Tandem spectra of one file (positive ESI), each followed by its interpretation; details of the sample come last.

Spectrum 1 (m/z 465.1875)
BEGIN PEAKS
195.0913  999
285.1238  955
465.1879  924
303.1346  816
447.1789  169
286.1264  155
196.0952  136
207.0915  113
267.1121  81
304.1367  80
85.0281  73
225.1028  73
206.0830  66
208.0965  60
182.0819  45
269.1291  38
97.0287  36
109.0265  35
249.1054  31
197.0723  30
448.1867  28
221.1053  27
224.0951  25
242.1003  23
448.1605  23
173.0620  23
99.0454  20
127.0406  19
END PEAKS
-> Likely formula C22H28N2O9 ([M+H]+, ion C22H29N2O9+). Class: Harmala alkaloids. Observed at 1.9 min.

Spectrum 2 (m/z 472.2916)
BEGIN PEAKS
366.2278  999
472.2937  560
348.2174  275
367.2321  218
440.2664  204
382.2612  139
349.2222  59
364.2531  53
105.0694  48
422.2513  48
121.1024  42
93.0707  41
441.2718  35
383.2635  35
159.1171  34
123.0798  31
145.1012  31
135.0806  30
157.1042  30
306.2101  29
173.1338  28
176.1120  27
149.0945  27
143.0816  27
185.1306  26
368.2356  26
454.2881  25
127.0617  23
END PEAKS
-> Composition C24H42NO8+; not identified further. Observed at 2.3 min.

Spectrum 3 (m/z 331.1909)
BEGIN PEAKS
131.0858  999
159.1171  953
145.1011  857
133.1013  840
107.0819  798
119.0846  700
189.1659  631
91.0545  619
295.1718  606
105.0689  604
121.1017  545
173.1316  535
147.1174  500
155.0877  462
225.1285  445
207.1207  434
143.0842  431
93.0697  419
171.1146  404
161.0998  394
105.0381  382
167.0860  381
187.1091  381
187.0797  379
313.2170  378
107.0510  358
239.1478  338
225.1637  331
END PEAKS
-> Composition C20H27O4+; not identified further. Observed at 2.8 min.

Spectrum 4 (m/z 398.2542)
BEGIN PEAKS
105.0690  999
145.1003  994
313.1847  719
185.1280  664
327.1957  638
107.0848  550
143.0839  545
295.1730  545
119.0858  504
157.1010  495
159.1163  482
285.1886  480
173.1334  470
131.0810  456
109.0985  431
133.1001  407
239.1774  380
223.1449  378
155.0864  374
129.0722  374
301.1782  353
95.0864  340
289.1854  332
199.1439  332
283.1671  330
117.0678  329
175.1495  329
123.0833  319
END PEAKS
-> Composition C21H36NO6+; not identified further. Observed at 3.1 min.

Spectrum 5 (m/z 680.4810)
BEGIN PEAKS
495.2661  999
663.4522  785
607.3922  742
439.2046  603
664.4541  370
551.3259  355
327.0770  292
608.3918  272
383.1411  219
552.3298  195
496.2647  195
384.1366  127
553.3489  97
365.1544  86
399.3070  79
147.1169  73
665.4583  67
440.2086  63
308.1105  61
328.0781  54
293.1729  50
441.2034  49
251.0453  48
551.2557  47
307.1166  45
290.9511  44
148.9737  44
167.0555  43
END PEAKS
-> Composition C42H67NO4P+; not identified further. Class: Organic phosphoric acids and derivatives. Observed at 6.9 min.

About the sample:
Mass spectrometer: Maxis II HD Bruker q-TOF
Preparation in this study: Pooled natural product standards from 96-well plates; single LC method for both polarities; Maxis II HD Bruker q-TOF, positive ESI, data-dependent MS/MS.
Run type: standard
Title: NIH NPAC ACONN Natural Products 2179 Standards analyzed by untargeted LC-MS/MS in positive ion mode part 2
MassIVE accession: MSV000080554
